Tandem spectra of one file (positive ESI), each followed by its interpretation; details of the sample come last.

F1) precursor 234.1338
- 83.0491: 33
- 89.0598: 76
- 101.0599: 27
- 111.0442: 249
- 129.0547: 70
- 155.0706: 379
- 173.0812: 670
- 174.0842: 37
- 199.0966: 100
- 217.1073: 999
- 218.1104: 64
Composition C10H20NO5+; not identified further. RT 2.7 min.

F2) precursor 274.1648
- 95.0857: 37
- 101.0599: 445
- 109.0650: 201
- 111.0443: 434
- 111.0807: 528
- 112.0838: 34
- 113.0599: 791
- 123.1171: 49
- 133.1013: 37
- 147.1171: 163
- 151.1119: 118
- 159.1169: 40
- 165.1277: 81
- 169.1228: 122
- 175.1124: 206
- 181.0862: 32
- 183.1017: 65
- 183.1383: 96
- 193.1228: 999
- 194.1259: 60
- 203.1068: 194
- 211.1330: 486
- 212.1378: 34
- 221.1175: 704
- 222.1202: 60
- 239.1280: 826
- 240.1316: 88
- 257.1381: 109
Composition C13H24NO5+; not identified further. RT 2.9 min.

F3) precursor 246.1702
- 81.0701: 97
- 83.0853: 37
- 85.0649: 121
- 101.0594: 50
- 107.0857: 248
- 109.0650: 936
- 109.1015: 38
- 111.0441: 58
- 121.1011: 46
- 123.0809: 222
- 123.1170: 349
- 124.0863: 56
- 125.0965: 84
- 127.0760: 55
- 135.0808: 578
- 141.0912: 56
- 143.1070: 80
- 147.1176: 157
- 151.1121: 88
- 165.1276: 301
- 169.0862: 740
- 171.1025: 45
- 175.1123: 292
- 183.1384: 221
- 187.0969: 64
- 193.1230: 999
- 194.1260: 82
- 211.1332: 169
Composition C12H24NO4+; not identified further. RT 3.0 min.

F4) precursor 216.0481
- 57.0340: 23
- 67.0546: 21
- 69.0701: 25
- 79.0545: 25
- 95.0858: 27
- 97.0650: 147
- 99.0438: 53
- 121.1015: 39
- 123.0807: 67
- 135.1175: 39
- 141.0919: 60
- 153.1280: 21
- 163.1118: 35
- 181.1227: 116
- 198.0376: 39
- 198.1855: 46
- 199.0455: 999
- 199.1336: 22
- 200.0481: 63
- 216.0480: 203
Likely formula C12H9NOS ([M+H]+, ion C12H10NOS+). RT 3.2 min.
Chance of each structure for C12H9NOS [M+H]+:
10H-phenothiazine 5-oxide, O=S1c2ccccc2Nc2ccccc21, p=0.46
10-oxido-10H-phenothiazin-10-ium, [O-][NH+]1c2ccccc2Sc2ccccc21, p=0.10
O=S1c2ccc(cc2)Nc2ccc1cc2, p=0.06
something else, p=0.38

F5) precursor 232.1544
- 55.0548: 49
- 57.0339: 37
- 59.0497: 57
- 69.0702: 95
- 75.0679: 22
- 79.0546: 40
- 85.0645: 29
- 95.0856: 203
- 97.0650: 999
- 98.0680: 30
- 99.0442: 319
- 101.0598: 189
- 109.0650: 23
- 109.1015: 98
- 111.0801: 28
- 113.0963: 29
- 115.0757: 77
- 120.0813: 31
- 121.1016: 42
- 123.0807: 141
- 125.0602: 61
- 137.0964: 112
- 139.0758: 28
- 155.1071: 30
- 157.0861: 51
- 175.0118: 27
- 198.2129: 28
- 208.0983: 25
Composition C11H22NO4+; not identified further. RT 3.3 min.

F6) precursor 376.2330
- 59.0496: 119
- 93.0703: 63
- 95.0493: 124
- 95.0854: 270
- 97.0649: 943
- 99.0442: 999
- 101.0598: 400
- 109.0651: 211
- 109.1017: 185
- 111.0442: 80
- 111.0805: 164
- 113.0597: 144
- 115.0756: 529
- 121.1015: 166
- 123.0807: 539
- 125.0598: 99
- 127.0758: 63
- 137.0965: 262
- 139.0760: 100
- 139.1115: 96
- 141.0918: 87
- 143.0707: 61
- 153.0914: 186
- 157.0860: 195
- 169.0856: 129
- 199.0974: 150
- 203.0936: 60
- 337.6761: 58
Likely formula C18H30O7 ([M+NH4]+, ion C18H34NO7+). RT 3.4 min.

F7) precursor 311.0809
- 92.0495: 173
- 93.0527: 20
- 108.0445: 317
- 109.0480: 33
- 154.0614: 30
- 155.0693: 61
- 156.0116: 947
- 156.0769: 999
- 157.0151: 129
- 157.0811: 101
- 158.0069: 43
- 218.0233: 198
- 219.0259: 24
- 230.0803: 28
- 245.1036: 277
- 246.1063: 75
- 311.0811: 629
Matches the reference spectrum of Sulfadimethoxine. Formula C12H14N4O4S, ion [M+H]+, structure COc1cc(NS(=O)(=O)c2ccc(N)cc2)nc(OC)n1. Ambiguous: Sulfadoxine (COc1ncnc(NS(=O)(=O)c2ccc(N)cc2)c1OC) fits too. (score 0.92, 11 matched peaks). RT 3.4 min.

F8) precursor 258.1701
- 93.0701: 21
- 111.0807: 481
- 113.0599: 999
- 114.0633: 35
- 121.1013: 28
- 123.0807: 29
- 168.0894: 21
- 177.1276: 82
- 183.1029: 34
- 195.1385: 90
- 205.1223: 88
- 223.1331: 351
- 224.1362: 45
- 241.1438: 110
Composition C13H24NO4+; not identified further. RT 3.5 min.

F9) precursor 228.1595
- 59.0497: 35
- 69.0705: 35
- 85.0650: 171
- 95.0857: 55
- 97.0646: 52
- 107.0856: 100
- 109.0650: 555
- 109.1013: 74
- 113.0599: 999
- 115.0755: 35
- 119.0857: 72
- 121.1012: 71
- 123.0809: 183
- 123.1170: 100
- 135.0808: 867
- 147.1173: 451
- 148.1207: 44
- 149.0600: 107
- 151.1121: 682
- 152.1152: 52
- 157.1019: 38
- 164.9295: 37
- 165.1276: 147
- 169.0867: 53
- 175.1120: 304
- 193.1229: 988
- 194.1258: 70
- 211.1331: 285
Composition C12H22NO3+; not identified further. RT 3.5 min.

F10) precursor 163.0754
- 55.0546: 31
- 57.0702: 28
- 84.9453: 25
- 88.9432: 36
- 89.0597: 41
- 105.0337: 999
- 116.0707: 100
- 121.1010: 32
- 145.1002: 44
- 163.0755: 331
Composition C10H11O2+; not identified further. RT 3.5 min.
Chance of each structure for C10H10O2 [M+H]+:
Benzoylacetone, CC(=O)CC(=O)c1ccccc1, p=0.48
Allyl benzoate, C=CCOC(=O)c1ccccc1, p=0.10
something else, p=0.42

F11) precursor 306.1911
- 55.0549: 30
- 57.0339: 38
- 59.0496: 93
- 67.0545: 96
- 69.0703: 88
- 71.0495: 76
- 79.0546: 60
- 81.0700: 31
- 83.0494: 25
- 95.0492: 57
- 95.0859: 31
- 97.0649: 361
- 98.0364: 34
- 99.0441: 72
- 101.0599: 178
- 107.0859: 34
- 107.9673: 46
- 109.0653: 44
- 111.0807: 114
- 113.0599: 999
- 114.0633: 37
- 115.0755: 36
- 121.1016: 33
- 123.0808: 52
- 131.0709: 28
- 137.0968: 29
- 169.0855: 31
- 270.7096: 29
Likely formula C14H24O6 ([M+NH4]+, ion C14H28NO6+). RT 3.6 min.

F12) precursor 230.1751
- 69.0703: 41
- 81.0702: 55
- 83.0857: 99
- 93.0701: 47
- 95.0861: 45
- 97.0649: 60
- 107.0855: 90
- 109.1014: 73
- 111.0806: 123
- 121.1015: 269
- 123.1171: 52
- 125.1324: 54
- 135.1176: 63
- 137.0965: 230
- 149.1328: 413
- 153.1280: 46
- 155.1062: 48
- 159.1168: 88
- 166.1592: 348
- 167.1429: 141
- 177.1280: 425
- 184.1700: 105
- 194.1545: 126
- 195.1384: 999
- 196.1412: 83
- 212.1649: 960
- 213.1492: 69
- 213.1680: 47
Composition C12H24NO3+; not identified further. RT 3.6 min.

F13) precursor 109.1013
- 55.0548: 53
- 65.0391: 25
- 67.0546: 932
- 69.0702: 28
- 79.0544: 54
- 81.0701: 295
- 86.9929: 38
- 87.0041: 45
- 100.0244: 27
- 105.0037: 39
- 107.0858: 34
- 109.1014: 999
Composition C8H13+; not identified further. RT 3.6 min.

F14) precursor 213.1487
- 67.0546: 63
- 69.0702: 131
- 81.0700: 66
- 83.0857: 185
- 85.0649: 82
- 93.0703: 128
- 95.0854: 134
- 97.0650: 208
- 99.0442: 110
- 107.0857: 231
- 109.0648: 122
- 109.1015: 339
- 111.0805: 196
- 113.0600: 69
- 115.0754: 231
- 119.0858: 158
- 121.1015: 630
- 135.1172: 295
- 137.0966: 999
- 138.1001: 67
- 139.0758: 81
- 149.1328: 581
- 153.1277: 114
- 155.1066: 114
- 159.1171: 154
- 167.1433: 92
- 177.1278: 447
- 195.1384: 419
Likely formula C12H20O3 ([M+H]+, ion C12H21O3+). RT 3.6 min.

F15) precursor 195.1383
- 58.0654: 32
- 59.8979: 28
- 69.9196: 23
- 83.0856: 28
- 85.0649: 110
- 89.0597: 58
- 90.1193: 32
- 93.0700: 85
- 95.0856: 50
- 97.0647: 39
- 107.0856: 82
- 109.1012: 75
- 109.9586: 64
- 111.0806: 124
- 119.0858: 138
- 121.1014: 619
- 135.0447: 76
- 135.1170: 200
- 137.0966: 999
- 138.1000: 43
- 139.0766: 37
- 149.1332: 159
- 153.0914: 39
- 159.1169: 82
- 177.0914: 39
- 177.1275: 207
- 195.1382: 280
Composition C12H19O2+; not identified further. RT 3.6 min.

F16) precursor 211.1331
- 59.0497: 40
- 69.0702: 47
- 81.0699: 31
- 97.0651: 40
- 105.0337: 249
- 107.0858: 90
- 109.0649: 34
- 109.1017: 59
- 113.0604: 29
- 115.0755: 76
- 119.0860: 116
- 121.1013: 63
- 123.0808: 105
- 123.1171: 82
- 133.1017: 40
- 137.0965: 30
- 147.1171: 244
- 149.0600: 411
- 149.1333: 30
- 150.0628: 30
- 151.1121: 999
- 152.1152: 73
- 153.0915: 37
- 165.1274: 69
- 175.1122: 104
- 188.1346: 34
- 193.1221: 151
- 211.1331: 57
Composition C12H19O3+; not identified further. RT 3.7 min.

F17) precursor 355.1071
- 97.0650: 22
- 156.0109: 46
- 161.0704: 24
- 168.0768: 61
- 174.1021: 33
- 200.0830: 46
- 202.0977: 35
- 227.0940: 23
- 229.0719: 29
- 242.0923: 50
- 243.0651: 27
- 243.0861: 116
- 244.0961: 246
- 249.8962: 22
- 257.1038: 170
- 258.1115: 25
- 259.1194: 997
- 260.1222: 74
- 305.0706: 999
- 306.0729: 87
Likely formula C14H18N4O5S ([M+H]+, ion C14H19N4O5S+). RT 3.8 min.

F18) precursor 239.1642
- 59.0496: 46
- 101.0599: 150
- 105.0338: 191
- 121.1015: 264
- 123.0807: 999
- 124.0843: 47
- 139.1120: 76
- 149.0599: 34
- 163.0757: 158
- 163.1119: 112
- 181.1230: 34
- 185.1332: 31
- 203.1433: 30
Composition C14H23O3+; not identified further. RT 3.9 min.

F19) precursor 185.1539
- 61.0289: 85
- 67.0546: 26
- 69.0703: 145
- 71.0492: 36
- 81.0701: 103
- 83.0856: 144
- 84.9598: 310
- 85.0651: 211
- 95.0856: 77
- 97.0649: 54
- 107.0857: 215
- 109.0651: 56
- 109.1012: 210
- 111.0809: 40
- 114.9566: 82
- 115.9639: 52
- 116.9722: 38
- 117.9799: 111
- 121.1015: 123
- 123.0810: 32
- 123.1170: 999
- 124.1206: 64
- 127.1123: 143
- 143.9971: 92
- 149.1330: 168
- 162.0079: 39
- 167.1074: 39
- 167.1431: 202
Likely formula C11H20O2 ([M+H]+, ion C11H21O2+). RT 3.9 min.
Chance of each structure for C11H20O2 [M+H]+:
undecane-2,9-dione, CCC(=O)CCCCCCC(C)=O, p=0.10
CCC(=O)C1(C)CC(O)CC1(C)C, p=0.04
something else, p=0.86

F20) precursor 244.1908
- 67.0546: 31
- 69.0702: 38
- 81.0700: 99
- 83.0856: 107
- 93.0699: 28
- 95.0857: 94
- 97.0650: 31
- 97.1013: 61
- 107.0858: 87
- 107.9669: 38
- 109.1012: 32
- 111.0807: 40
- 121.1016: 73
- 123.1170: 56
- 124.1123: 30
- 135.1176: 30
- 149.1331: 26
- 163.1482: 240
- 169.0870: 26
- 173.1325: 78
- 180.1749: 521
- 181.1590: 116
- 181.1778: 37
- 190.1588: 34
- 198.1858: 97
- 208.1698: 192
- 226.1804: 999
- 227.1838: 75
Likely formula C13H25NO3 ([M+H]+, ion C13H26NO3+). RT 3.9 min.
Chance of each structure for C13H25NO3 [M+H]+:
13-amino-13-oxotridecanoic acid, NC(=O)CCCCCCCCCCCC(=O)O (in silico), p=0.21
something else, p=0.79

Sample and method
Source: Homo sapiens
MS platform: Q Exactive
Study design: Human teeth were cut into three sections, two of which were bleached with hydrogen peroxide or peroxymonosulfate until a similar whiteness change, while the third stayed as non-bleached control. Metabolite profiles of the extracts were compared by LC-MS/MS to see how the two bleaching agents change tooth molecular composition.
Treatment: no bleaching (control)
Method: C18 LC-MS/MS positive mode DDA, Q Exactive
Material: tooth crown (enamel and dentin)
Dataset: phase 3 300 human teeth samples
